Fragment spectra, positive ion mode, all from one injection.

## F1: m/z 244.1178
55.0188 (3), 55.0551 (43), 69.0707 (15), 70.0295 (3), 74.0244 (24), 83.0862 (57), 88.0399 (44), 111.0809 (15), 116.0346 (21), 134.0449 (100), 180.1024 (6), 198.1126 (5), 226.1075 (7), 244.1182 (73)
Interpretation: The ion is C11H18NO5+. Class: Carboxylic acids and derivatives. Energy setting: 27.5.
Ranked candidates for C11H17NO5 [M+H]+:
CCCCC=CC(=O)NC(CC(=O)O)C(=O)O (in silico), p=10%
something else, p=90%
Assigned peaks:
244.1182 = C11H18NO5+ precursor
226.1075 = C11H16NO4+ (loss of H2O)
198.1126 = C10H16NO3+ (loss of CH2O2)
180.1024 = C10H14NO2+ (loss of CH2O2 + H2O)
134.0449 = C4H8NO4+ (loss of C7H10O)
116.0346 = C4H6NO3+ (loss of C7H12O2)
111.0809 = C7H11O+ (loss of C4H7NO4)
88.0399 = C3H6NO2+ (loss of C8H12O3)
83.0862 = C6H11+ (loss of C5H7NO5)
74.0244 = C2H4NO2+ (loss of C9H14O3)
69.0707 = C5H9+ (loss of C6H9NO5)
55.0551 = C4H7+ (loss of C7H11NO5)

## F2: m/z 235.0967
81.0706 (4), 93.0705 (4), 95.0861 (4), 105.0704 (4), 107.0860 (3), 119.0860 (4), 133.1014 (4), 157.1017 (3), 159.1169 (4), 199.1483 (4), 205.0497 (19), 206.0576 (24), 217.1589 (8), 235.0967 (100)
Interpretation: C13H15O4+; most likely C13H14O4 as [M+H]+. No structure assigned. Energy setting: 27.5.
Ranked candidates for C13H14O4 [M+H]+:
2H-1-Benzopyran-2-one, 5,7-dihydroxy-4-methyl-3-propyl-, CCCc1c(C)c2c(O)cc(O)cc2oc1=O, p=21%
CCC(C)c1cc(=O)c2cc(O)cc(O)c2o1, p=5%
7,8-dihydroxy-4-methyl-3-propylchromen-2-one, CCCc1c(C)c2ccc(O)c(O)c2oc1=O, p=4%
CCCc1c(C)c2cc(O)c(O)cc2oc1=O (in silico), p=3%
something else, p=67%
Assigned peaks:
235.0967 = C13H15O4+ precursor
206.0576 = C11H10O4+•
205.0497 = C11H9O4+ (loss of C2H6)
157.1017 = C12H13+ (loss of CH2O4)
133.1014 = C10H13+ (loss of C3H2O4)
119.0860 = C9H11+ (loss of C4H4O4)
107.0860 = C8H11+ (loss of C5H4O4)
105.0704 = C8H9+ (loss of C5H6O4)
95.0861 = C7H11+ (loss of C6H4O4)
93.0705 = C7H9+ (loss of C6H6O4)
81.0706 = C6H9+ (loss of C7H6O4)

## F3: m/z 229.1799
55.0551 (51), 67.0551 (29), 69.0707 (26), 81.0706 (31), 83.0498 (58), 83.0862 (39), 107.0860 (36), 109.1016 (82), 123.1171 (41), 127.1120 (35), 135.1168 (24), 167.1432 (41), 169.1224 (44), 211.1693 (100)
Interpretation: C13H25O3+; most likely C13H24O3 as [M+H]+. No structure assigned. Energy setting: 27.5.
Assigned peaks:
211.1693 = C13H23O2+ (loss of H2O)
169.1224 = C10H17O2+ (loss of C3H8O)
167.1432 = C11H19O+ (loss of C2H6O2)
135.1168 = C10H15+ (loss of C3H10O3)
127.1120 = C8H15O+ (loss of C5H10O2)
123.1171 = C9H15+ (loss of C4H10O3)
109.1016 = C8H13+ (loss of C5H12O3)
107.0860 = C8H11+ (loss of C5H14O3)
83.0862 = C6H11+ (loss of C7H14O3)
83.0498 = C5H7O+ (loss of C8H18O2)
81.0706 = C6H9+ (loss of C7H16O3)
69.0707 = C5H9+ (loss of C8H16O3)
67.0551 = C5H7+ (loss of C8H18O3)
55.0551 = C4H7+ (loss of C9H18O3)

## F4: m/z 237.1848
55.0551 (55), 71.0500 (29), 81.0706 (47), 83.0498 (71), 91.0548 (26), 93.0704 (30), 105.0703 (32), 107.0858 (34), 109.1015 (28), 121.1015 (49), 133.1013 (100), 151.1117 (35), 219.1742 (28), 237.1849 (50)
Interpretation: The ion is C15H25O2+. Energy setting: 27.5.
Assigned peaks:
237.1849 = C15H25O2+ precursor
219.1742 = C15H23O+ (loss of H2O)
151.1117 = C10H15O+ (loss of C5H10O)
133.1013 = C10H13+ (loss of C5H12O2)
121.1015 = C9H13+ (loss of C6H12O2)
109.1015 = C8H13+ (loss of C7H12O2)
107.0858 = C8H11+ (loss of C7H14O2)
105.0703 = C8H9+ (loss of C7H16O2)
93.0704 = C7H9+ (loss of C8H16O2)
91.0548 = C7H7+ (loss of C8H18O2)
83.0498 = C5H7O+ (loss of C10H18O)
81.0706 = C6H9+ (loss of C9H16O2)
71.0500 = C4H7O+ (loss of C11H18O)
55.0551 = C4H7+ (loss of C11H18O2)

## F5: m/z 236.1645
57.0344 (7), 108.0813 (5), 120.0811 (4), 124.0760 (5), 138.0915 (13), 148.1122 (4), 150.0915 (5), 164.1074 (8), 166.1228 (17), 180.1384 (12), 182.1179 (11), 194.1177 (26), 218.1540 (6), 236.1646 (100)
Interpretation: The ion is C14H22NO2+. Energy setting: 27.5.
Assigned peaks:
236.1646 = C14H22NO2+ precursor
218.1540 = C14H20NO+ (loss of H2O)
194.1177 = C11H16NO2+ (loss of C3H6)
182.1179 = C10H16NO2+ (loss of C4H6)
180.1384 = C11H18NO+ (loss of C3H4O)
166.1228 = C10H16NO+ (loss of C4H6O)
164.1074 = C10H14NO+ (loss of C4H8O)
150.0915 = C9H12NO+ (loss of C5H10O)
148.1122 = C10H14N+ (loss of C4H8O2)
138.0915 = C8H12NO+ (loss of C6H10O)
124.0760 = C7H10NO+ (loss of C7H12O)
120.0811 = C8H10N+ (loss of C6H12O2)
108.0813 = C7H10N+ (loss of C7H12O2)
57.0344 = C3H5O+ (loss of C11H17NO)

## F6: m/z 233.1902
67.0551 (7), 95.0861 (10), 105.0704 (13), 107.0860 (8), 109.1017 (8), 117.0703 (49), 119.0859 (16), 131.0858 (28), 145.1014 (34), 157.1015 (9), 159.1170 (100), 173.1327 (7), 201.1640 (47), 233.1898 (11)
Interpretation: The ion is C16H25O+. Energy setting: 27.5.
Assigned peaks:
233.1898 = C16H25O+ precursor
201.1640 = C15H21+ (loss of CH4O)
173.1327 = C13H17+ (loss of C3H8O)
159.1170 = C12H15+ (loss of C4H10O)
145.1014 = C11H13+ (loss of C5H12O)
131.0858 = C10H11+ (loss of C6H14O)
119.0859 = C9H11+ (loss of C7H14O)
117.0703 = C9H9+ (loss of C7H16O)
109.1017 = C8H13+ (loss of C8H12O)
107.0860 = C8H11+ (loss of C8H14O)
105.0704 = C8H9+ (loss of C8H16O)
95.0861 = C7H11+ (loss of C9H14O)
67.0551 = C5H7+ (loss of C11H18O)

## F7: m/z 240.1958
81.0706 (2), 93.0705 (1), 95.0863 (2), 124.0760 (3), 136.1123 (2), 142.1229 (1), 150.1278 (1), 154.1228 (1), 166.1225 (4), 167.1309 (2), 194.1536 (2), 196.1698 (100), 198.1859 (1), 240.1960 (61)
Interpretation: The ion is C14H26NO2+. Energy setting: 27.5.
Assigned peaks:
240.1960 = C14H26NO2+ precursor
196.1698 = C12H22NO+ (loss of C2H4O)

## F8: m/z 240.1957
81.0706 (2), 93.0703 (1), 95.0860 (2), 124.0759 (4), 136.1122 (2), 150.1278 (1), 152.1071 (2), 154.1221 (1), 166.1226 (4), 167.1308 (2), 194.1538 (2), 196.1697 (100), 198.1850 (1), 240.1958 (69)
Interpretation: The ion is C14H26NO2+. Energy setting: 27.5.
Assigned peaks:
240.1958 = C14H26NO2+ precursor
196.1697 = C12H22NO+ (loss of C2H4O)
124.0759 = C7H10NO+ (loss of C7H16O)

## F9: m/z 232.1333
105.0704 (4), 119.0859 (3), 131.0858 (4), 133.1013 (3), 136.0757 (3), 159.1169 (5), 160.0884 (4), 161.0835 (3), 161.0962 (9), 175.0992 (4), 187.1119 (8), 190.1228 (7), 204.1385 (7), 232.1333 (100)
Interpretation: The ion is C14H18NO2+. Energy setting: 27.5.
Assigned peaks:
232.1333 = C14H18NO2+ precursor
204.1385 = C13H18NO+ (loss of CO)
190.1228 = C12H16NO+ (loss of C2H2O)
187.1119 = C13H15O+ (loss of CH3NO)
175.0992 = C11H13NO+•
161.0962 = C11H13O+ (loss of C3H5NO)
161.0835 = C10H11NO+•
160.0884 = C11H12O+•
159.1169 = C12H15+ (loss of C2H3NO2)
136.0757 = C8H10NO+ (loss of C6H8O)
133.1013 = C10H13+ (loss of C4H5NO2)
131.0858 = C10H11+ (loss of C4H7NO2)
119.0859 = C9H11+ (loss of C5H7NO2)
105.0704 = C8H9+ (loss of C6H9NO2)

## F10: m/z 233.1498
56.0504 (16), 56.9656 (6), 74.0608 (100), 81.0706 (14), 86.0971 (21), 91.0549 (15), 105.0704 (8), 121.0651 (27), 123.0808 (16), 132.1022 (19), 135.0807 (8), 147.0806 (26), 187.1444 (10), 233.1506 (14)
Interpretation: C10H21N2O4+; most likely C10H20N2O4 as [M+H]+. No structure assigned. Energy setting: 27.5.
Ranked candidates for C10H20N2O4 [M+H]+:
Threonylleucine, CC(C)CC(NC(=O)C(N)C(C)O)C(=O)O, p=16%
Thr-Ile, CCC(C)C(NC(=O)C(N)C(C)O)C(=O)O, p=5%
something else, p=79%
Assigned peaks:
233.1506 = C10H21N2O4+ precursor
187.1444 = C9H19N2O2+ (loss of CH2O2)
135.0807 = C9H11O+ (loss of CH10N2O3)
132.1022 = C6H14NO2+ (loss of C4H7NO2)
123.0808 = C8H11O+ (loss of C2H10N2O3)
121.0651 = C8H9O+ (loss of C2H12N2O3)
105.0704 = C8H9+ (loss of C2H12N2O4)
91.0549 = C7H7+ (loss of C3H14N2O4)
86.0971 = C5H12N+ (loss of C5H9NO4)
81.0706 = C6H9+ (loss of C4H12N2O4)
74.0608 = C3H8NO+ (loss of C7H13NO3)
56.0504 = C3H6N+ (loss of C7H15NO4)

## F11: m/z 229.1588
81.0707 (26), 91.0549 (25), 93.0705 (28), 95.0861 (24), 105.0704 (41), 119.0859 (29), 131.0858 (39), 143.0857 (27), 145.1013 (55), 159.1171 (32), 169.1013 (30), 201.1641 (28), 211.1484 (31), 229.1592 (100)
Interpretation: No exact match. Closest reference: 8a-methyl-3,5-dimethylidene-dodecahydronaphtho[2,3-b]furan-2-one, C=C1C(=O)OC2CC3(C)CCCC(=C)C3CC12 ([M+H-H2O]+ 215.1430), shifted by +14.0157 (+CH2). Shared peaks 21, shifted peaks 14. That gives C16H21O+. Probably one more CH2 (methylated form or homolog); the site is not known. Treat the relationship as a lead only. Energy setting: 27.5.
Assigned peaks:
229.1592 = C16H21O+ precursor
211.1484 = C16H19+ (loss of H2O)
201.1641 = C15H21+ (loss of CO)
169.1013 = C13H13+ (loss of C3H8O)
159.1171 = C12H15+ (loss of C4H6O)
145.1013 = C11H13+ (loss of C5H8O)
143.0857 = C11H11+ (loss of C5H10O)
131.0858 = C10H11+ (loss of C6H10O)
119.0859 = C9H11+ (loss of C7H10O)
105.0704 = C8H9+ (loss of C8H12O)
95.0861 = C7H11+ (loss of C9H10O)
93.0705 = C7H9+ (loss of C9H12O)
91.0549 = C7H7+ (loss of C9H14O)
81.0707 = C6H9+ (loss of C10H12O)

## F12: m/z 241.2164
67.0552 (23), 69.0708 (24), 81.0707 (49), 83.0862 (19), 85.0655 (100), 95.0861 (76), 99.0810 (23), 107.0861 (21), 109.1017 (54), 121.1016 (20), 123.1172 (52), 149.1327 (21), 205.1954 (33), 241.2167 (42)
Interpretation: The ion is C15H29O2+. Energy setting: 27.5.
Assigned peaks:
241.2167 = C15H29O2+ precursor
205.1954 = C15H25+ (loss of 2 H2O)
123.1172 = C9H15+ (loss of C6H14O2)
121.1016 = C9H13+ (loss of C6H16O2)
109.1017 = C8H13+ (loss of C7H16O2)
107.0861 = C8H11+ (loss of C7H18O2)
99.0810 = C6H11O+ (loss of C9H18O)
95.0861 = C7H11+ (loss of C8H18O2)
85.0655 = C5H9O+ (loss of C10H20O)
83.0862 = C6H11+ (loss of C9H18O2)
81.0707 = C6H9+ (loss of C9H20O2)
69.0708 = C5H9+ (loss of C10H20O2)
67.0552 = C5H7+ (loss of C10H22O2)

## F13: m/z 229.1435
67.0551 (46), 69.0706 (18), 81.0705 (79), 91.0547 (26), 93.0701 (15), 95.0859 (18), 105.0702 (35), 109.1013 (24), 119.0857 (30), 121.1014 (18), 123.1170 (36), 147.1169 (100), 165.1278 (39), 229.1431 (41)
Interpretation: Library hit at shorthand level: FA 12:2;O2 | C12H20O4 | [M+H]+. Energy setting: 27.5.
Assigned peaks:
229.1431 = C12H21O4+ precursor
165.1278 = C11H17O+ (loss of CH2O2 + H2O)
147.1169 = C11H15+ (loss of CH6O4)
123.1170 = C9H15+ (loss of C3H6O4)
121.1014 = C9H13+ (loss of C3H8O4)
119.0857 = C9H11+ (loss of C3H10O4)
109.1013 = C8H13+ (loss of C4H8O4)
105.0702 = C8H9+ (loss of C4H12O4)
95.0859 = C7H11+ (loss of C5H10O4)
93.0701 = C7H9+ (loss of C5H12O4)
91.0547 = C7H7+ (loss of C5H14O4)
81.0705 = C6H9+ (loss of C6H12O4)
69.0706 = C5H9+ (loss of C7H12O4)
67.0551 = C5H7+ (loss of C7H14O4)

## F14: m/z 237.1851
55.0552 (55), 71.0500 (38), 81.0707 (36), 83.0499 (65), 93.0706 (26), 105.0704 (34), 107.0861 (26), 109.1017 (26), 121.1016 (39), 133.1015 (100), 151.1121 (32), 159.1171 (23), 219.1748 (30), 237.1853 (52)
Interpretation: The ion is C15H25O2+. Energy setting: 27.5.
Assigned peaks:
237.1853 = C15H25O2+ precursor
219.1748 = C15H23O+ (loss of H2O)
159.1171 = C12H15+ (loss of C3H10O2)
151.1121 = C10H15O+ (loss of C5H10O)
133.1015 = C10H13+ (loss of C5H12O2)
121.1016 = C9H13+ (loss of C6H12O2)
109.1017 = C8H13+ (loss of C7H12O2)
107.0861 = C8H11+ (loss of C7H14O2)
105.0704 = C8H9+ (loss of C7H16O2)
93.0706 = C7H9+ (loss of C8H16O2)
83.0499 = C5H7O+ (loss of C10H18O)
81.0707 = C6H9+ (loss of C9H16O2)
71.0500 = C4H7O+ (loss of C11H18O)
55.0552 = C4H7+ (loss of C11H18O2)

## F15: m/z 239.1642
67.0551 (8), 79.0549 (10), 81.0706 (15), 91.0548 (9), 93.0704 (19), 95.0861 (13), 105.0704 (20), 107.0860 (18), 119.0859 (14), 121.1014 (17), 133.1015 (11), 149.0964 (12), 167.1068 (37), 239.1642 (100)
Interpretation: The ion is C14H23O3+. Energy setting: 27.5.
Assigned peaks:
239.1642 = C14H23O3+ precursor
167.1068 = C10H15O2+ (loss of C4H8O)
149.0964 = C10H13O+ (loss of C4H10O2)
133.1015 = C10H13+ (loss of C4H10O3)
121.1014 = C9H13+ (loss of C5H10O3)
119.0859 = C9H11+ (loss of C5H12O3)
107.0860 = C8H11+ (loss of C6H12O3)
105.0704 = C8H9+ (loss of C6H14O3)
95.0861 = C7H11+ (loss of C7H12O3)
93.0704 = C7H9+ (loss of C7H14O3)
91.0548 = C7H7+ (loss of C7H16O3)
81.0706 = C6H9+ (loss of C8H14O3)
79.0549 = C6H7+ (loss of C8H16O3)
67.0551 = C5H7+ (loss of C9H16O3)

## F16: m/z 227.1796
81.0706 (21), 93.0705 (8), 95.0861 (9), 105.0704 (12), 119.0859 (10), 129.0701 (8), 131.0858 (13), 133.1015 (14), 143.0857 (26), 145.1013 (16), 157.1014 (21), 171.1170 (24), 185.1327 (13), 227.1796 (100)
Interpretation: The ion is C17H23+. Energy setting: 27.5.
Assigned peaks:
227.1796 = C17H23+ precursor
185.1327 = C14H17+ (loss of C3H6)
171.1170 = C13H15+ (loss of C4H8)
157.1014 = C12H13+ (loss of C5H10)
145.1013 = C11H13+ (loss of C6H10)
143.0857 = C11H11+ (loss of C6H12)
133.1015 = C10H13+ (loss of C7H10)
131.0858 = C10H11+ (loss of C7H12)
129.0701 = C10H9+ (loss of C7H14)
119.0859 = C9H11+ (loss of C8H12)
105.0704 = C8H9+ (loss of C9H14)
95.0861 = C7H11+ (loss of C10H12)
93.0705 = C7H9+ (loss of C10H14)
81.0706 = C6H9+ (loss of C11H14)

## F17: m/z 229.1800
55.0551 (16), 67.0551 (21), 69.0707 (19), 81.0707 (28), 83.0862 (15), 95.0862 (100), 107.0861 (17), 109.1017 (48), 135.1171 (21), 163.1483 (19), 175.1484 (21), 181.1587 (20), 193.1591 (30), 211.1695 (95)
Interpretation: The ion is C13H25O3+. Energy setting: 27.5.
Assigned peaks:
211.1695 = C13H23O2+ (loss of H2O)
193.1591 = C13H21O+ (loss of 2 H2O)
181.1587 = C12H21O+ (loss of CH4O2)
175.1484 = C13H19+ (loss of 3 H2O)
163.1483 = C12H19+ (loss of CH6O3)
135.1171 = C10H15+ (loss of C3H10O3)
109.1017 = C8H13+ (loss of C5H12O3)
107.0861 = C8H11+ (loss of C5H14O3)
95.0862 = C7H11+ (loss of C6H14O3)
83.0862 = C6H11+ (loss of C7H14O3)
81.0707 = C6H9+ (loss of C7H16O3)
69.0707 = C5H9+ (loss of C8H16O3)
67.0551 = C5H7+ (loss of C8H18O3)
55.0551 = C4H7+ (loss of C9H18O3)

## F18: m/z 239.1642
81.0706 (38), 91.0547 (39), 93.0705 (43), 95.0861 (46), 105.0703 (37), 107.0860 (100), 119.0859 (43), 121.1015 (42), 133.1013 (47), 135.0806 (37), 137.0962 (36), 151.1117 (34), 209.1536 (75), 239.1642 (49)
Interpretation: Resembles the [M+H-2H2O]+ spectrum of FA 18:2;O3 (m/z 293.2111); the precursor differs by -C4H6. (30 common, 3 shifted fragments) That gives C14H23O3+. The formula is firmer than the structure. Energy setting: 27.5.
Assigned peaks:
239.1642 = C14H23O3+ precursor
151.1117 = C10H15O+ (loss of C4H8O2)
137.0962 = C9H13O+ (loss of C5H10O2)
135.0806 = C9H11O+ (loss of C5H12O2)
133.1013 = C10H13+ (loss of C4H10O3)
121.1015 = C9H13+ (loss of C5H10O3)
119.0859 = C9H11+ (loss of C5H12O3)
107.0860 = C8H11+ (loss of C6H12O3)
105.0703 = C8H9+ (loss of C6H14O3)
95.0861 = C7H11+ (loss of C7H12O3)
93.0705 = C7H9+ (loss of C7H14O3)
91.0547 = C7H7+ (loss of C7H16O3)
81.0706 = C6H9+ (loss of C8H14O3)

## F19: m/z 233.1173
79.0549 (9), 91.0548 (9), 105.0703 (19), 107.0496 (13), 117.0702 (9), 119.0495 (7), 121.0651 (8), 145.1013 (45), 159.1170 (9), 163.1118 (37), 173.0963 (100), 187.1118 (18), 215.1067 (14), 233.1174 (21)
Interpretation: The ion is C14H17O3+. Energy setting: 27.5.
Assigned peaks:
233.1174 = C14H17O3+ precursor
215.1067 = C14H15O2+ (loss of H2O)
187.1118 = C13H15O+ (loss of CH2O2)
173.0963 = C12H13O+ (loss of C2H4O2)
163.1118 = C11H15O+ (loss of C3H2O2)
159.1170 = C12H15+ (loss of C2H2O3)
145.1013 = C11H13+ (loss of C3H4O3)
121.0651 = C8H9O+ (loss of C6H8O2)
119.0495 = C8H7O+ (loss of C6H10O2)
117.0702 = C9H9+ (loss of C5H8O3)
107.0496 = C7H7O+ (loss of C7H10O2)
105.0703 = C8H9+ (loss of C6H8O3)
91.0548 = C7H7+ (loss of C7H10O3)
79.0549 = C6H7+ (loss of C8H10O3)

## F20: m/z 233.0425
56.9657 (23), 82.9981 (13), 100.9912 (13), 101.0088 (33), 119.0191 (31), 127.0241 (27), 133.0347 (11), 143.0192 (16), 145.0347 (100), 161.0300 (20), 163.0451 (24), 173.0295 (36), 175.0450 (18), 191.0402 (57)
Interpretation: Unknown. Energy setting: 27.5.

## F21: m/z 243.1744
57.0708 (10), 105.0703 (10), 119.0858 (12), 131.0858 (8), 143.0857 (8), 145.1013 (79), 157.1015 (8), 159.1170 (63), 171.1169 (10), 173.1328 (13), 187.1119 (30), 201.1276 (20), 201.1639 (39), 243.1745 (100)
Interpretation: The ion is C17H23O+. Energy setting: 27.5.
Assigned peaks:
243.1745 = C17H23O+ precursor
201.1639 = C15H21+ (loss of C2H2O)
201.1276 = C14H17O+ (loss of C3H6)
187.1119 = C13H15O+ (loss of C4H8)
173.1328 = C13H17+ (loss of C4H6O)
171.1169 = C13H15+ (loss of C4H8O)
159.1170 = C12H15+ (loss of C5H8O)
157.1015 = C12H13+ (loss of C5H10O)
145.1013 = C11H13+ (loss of C6H10O)
143.0857 = C11H11+ (loss of C6H12O)
131.0858 = C10H11+ (loss of C7H12O)
119.0858 = C9H11+ (loss of C8H12O)
105.0703 = C8H9+ (loss of C9H14O)
57.0708 = C4H9+ (loss of C13H14O)

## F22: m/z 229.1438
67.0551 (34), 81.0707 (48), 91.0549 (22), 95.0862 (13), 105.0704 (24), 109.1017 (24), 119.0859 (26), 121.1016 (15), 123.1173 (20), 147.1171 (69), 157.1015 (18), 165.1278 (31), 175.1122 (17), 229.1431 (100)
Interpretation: [M+H]+ of FA 12:2;O2, C12H20O4; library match, given at the level the spectrum supports. The places of the oxygens and of any double bond are not determined. Belongs to fatty acid. Energy setting: 27.5.
Assigned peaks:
229.1431 = C12H21O4+ precursor
175.1122 = C12H15O+ (loss of 3 H2O)
165.1278 = C11H17O+ (loss of CH2O2 + H2O)
157.1015 = C12H13+ (loss of H8O4)
147.1171 = C11H15+ (loss of CH6O4)
123.1173 = C9H15+ (loss of C3H6O4)
121.1016 = C9H13+ (loss of C3H8O4)
119.0859 = C9H11+ (loss of C3H10O4)
109.1017 = C8H13+ (loss of C4H8O4)
105.0704 = C8H9+ (loss of C4H12O4)
95.0862 = C7H11+ (loss of C5H10O4)
91.0549 = C7H7+ (loss of C5H14O4)
81.0707 = C6H9+ (loss of C6H12O4)
67.0551 = C5H7+ (loss of C7H14O4)

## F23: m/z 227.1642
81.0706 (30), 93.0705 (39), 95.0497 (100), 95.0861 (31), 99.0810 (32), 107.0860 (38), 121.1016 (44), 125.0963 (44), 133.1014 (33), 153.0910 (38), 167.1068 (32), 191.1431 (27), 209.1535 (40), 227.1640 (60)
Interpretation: C13H23O3+; most likely C13H22O3 as [M+H]+. No structure assigned. Energy setting: 27.5.
Assigned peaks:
227.1640 = C13H23O3+ precursor
209.1535 = C13H21O2+ (loss of H2O)
191.1431 = C13H19O+ (loss of 2 H2O)
167.1068 = C10H15O2+ (loss of C3H8O)
153.0910 = C9H13O2+ (loss of C4H10O)
133.1014 = C10H13+ (loss of C3H10O3)
125.0963 = C8H13O+ (loss of C5H10O2)
121.1016 = C9H13+ (loss of C4H10O3)
107.0860 = C8H11+ (loss of C5H12O3)
99.0810 = C6H11O+ (loss of C7H12O2)
95.0861 = C7H11+ (loss of C6H12O3)
95.0497 = C6H7O+ (loss of C7H16O2)
93.0705 = C7H9+ (loss of C6H14O3)
81.0706 = C6H9+ (loss of C7H14O3)

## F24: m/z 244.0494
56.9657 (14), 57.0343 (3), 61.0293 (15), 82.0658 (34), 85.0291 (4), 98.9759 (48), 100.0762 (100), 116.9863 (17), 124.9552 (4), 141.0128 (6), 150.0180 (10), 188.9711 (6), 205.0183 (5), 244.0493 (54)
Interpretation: No confident match or formula. Energy setting: 27.5.

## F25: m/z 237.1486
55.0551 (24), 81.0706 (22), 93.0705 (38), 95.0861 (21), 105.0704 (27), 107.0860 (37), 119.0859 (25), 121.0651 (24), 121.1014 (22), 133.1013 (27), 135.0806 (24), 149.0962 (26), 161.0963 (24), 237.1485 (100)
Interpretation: The ion is C14H21O3+. Energy setting: 27.5.
Assigned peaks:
237.1485 = C14H21O3+ precursor
161.0963 = C11H13O+ (loss of C3H8O2)
149.0962 = C10H13O+ (loss of C4H8O2)
135.0806 = C9H11O+ (loss of C5H10O2)
133.1013 = C10H13+ (loss of C4H8O3)
121.1014 = C9H13+ (loss of C5H8O3)
121.0651 = C8H9O+ (loss of C6H12O2)
119.0859 = C9H11+ (loss of C5H10O3)
107.0860 = C8H11+ (loss of C6H10O3)
105.0704 = C8H9+ (loss of C6H12O3)
95.0861 = C7H11+ (loss of C7H10O3)
93.0705 = C7H9+ (loss of C7H12O3)
81.0706 = C6H9+ (loss of C8H12O3)
55.0551 = C4H7+ (loss of C10H14O3)

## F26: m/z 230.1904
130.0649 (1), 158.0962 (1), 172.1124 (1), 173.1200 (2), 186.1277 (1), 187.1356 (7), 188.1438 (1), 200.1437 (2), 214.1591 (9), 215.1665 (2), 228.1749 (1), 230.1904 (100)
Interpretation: The ion is C16H24N+. Energy setting: 27.5.
Assigned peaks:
230.1904 = C16H24N+ precursor
215.1665 = C15H21N+•
214.1591 = C15H20N+ (loss of CH4)
200.1437 = C14H18N+ (loss of C2H6)
188.1438 = C13H18N+ (loss of C3H6)
187.1356 = C13H17N+•
186.1277 = C13H16N+ (loss of C3H8)
173.1200 = C12H15N+•
172.1124 = C12H14N+ (loss of C4H10)
158.0962 = C11H12N+ (loss of C5H12)
130.0649 = C9H8N+ (loss of C7H16)

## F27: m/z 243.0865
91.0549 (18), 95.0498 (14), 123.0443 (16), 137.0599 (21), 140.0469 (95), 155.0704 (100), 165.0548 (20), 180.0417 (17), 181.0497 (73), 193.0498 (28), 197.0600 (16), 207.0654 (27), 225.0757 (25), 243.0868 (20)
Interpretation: C11H15O6+; most likely C11H14O6 as [M+H]+. No structure assigned. Class: Organooxygen compounds. Energy setting: 27.5.
Ranked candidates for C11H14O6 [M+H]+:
2,3-dihydroxy-1-(4-hydroxy-3,5-dimethoxyphenyl)propan-1-one, COc1cc(C(=O)C(O)CO)cc(OC)c1O, p=48%
methyl 2-hydroxy-2-(4-hydroxy-3,5-dimethoxyphenyl)acetate, COC(=O)C(O)c1cc(OC)c(O)c(OC)c1, p=4%
something else, p=48%
Assigned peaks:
243.0868 = C11H15O6+ precursor
225.0757 = C11H13O5+ (loss of H2O)
207.0654 = C11H11O4+ (loss of 2 H2O)
193.0498 = C10H9O4+ (loss of CH6O2)
181.0497 = C9H9O4+ (loss of C2H6O2)
180.0417 = C9H8O4+•
165.0548 = C9H9O3+ (loss of C2H6O3)
155.0704 = C8H11O3+ (loss of C3H4O3)
140.0469 = C7H8O3+•
137.0599 = C8H9O2+ (loss of C3H6O4)
123.0443 = C7H7O2+ (loss of C4H8O4)
95.0498 = C6H7O+ (loss of C5H8O5)
91.0549 = C7H7+ (loss of C4H8O6)

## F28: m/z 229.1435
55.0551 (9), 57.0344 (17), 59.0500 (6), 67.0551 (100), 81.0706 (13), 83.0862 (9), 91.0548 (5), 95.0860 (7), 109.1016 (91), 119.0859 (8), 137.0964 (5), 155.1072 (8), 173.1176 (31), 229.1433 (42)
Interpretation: C12H21O4+; most likely C12H20O4 as [M+H]+. No structure assigned. Energy setting: 27.5.
Assigned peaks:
229.1433 = C12H21O4+ precursor
173.1176 = C9H17O3+ (loss of C3H4O)
155.1072 = C9H15O2+ (loss of C3H6O2)
137.0964 = C9H13O+ (loss of C3H8O3)
119.0859 = C9H11+ (loss of C3H10O4)
109.1016 = C8H13+ (loss of C4H8O4)
95.0860 = C7H11+ (loss of C5H10O4)
91.0548 = C7H7+ (loss of C5H14O4)
83.0862 = C6H11+ (loss of C6H10O4)
81.0706 = C6H9+ (loss of C6H12O4)
67.0551 = C5H7+ (loss of C7H14O4)
59.0500 = C3H7O+ (loss of C9H14O3)
57.0344 = C3H5O+ (loss of C9H16O3)
55.0551 = C4H7+ (loss of C8H14O4)

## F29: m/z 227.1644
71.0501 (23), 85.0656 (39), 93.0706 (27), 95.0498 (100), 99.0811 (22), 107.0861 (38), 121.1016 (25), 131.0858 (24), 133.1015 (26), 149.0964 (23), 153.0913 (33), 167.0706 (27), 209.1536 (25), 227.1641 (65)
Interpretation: C13H23O3+; most likely C13H22O3 as [M+H]+. No structure assigned. Energy setting: 27.5.
Assigned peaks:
227.1641 = C13H23O3+ precursor
209.1536 = C13H21O2+ (loss of H2O)
153.0913 = C9H13O2+ (loss of C4H10O)
149.0964 = C10H13O+ (loss of C3H10O2)
133.1015 = C10H13+ (loss of C3H10O3)
131.0858 = C10H11+ (loss of C3H12O3)
121.1016 = C9H13+ (loss of C4H10O3)
107.0861 = C8H11+ (loss of C5H12O3)
99.0811 = C6H11O+ (loss of C7H12O2)
95.0498 = C6H7O+ (loss of C7H16O2)
93.0706 = C7H9+ (loss of C6H14O3)
85.0656 = C5H9O+ (loss of C8H14O2)
71.0501 = C4H7O+ (loss of C9H16O2)

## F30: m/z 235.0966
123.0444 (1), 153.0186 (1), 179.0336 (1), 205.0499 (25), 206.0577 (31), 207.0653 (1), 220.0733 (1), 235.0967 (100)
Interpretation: C13H15O4+; most likely C13H14O4 as [M+H]+. No structure assigned. Energy setting: 27.5.
Ranked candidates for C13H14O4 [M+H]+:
CCC(C)c1cc(=O)c2cc(O)cc(O)c2o1, p=10%
4-butan-2-yl-6,7-dihydroxychromen-2-one, CCC(C)c1cc(=O)oc2cc(O)c(O)cc12, p=6%
2-[(2S)-butan-2-yl]-5,7-dihydroxychromen-4-one, CCC(C)c1cc(=O)c2c(O)cc(O)cc2o1, p=4%
2H-1-Benzopyran-2-one, 5,7-dihydroxy-4-methyl-3-propyl-, CCCc1c(C)c2c(O)cc(O)cc2oc1=O, p=4%
something else, p=76%
Assigned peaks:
235.0967 = C13H15O4+ precursor
206.0577 = C11H10O4+•
205.0499 = C11H9O4+ (loss of C2H6)

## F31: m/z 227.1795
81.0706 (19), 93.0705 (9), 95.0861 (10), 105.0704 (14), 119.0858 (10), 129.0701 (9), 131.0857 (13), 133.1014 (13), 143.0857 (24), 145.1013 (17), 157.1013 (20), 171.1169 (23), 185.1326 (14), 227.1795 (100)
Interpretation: The ion is C17H23+. Energy setting: 27.5.
Assigned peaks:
227.1795 = C17H23+ precursor
185.1326 = C14H17+ (loss of C3H6)
171.1169 = C13H15+ (loss of C4H8)
157.1013 = C12H13+ (loss of C5H10)
145.1013 = C11H13+ (loss of C6H10)
143.0857 = C11H11+ (loss of C6H12)
133.1014 = C10H13+ (loss of C7H10)
131.0857 = C10H11+ (loss of C7H12)
129.0701 = C10H9+ (loss of C7H14)
119.0858 = C9H11+ (loss of C8H12)
105.0704 = C8H9+ (loss of C9H14)
95.0861 = C7H11+ (loss of C10H12)
93.0705 = C7H9+ (loss of C10H14)
81.0706 = C6H9+ (loss of C11H14)

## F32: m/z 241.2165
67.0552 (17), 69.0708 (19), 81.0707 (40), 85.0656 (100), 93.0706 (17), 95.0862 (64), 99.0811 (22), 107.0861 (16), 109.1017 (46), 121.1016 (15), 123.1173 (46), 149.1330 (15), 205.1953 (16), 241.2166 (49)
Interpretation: The ion is C15H29O2+. Energy setting: 27.5.
Assigned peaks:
241.2166 = C15H29O2+ precursor
205.1953 = C15H25+ (loss of 2 H2O)
123.1173 = C9H15+ (loss of C6H14O2)
121.1016 = C9H13+ (loss of C6H16O2)
109.1017 = C8H13+ (loss of C7H16O2)
107.0861 = C8H11+ (loss of C7H18O2)
99.0811 = C6H11O+ (loss of C9H18O)
95.0862 = C7H11+ (loss of C8H18O2)
93.0706 = C7H9+ (loss of C8H20O2)
85.0656 = C5H9O+ (loss of C10H20O)
81.0707 = C6H9+ (loss of C9H20O2)
69.0708 = C5H9+ (loss of C10H20O2)
67.0552 = C5H7+ (loss of C10H22O2)

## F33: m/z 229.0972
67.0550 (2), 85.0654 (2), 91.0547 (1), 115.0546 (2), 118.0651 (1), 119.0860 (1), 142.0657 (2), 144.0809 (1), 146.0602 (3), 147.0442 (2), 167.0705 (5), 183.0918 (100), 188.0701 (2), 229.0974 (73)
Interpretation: Best ion formula, uncertain: C13H13N2O2+. Energy setting: 27.5.
Ranked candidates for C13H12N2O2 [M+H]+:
CC1=NC(C(=O)O)Cc2c1[nH]c1ccccc21, p=32%
something else, p=68%
Assigned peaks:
229.0974 = C13H13N2O2+ precursor
183.0918 = C12H11N2+ (loss of CH2O2)

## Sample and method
Study organism: Biancaea decapetala
Acquired on: Q Exactive
Dataset: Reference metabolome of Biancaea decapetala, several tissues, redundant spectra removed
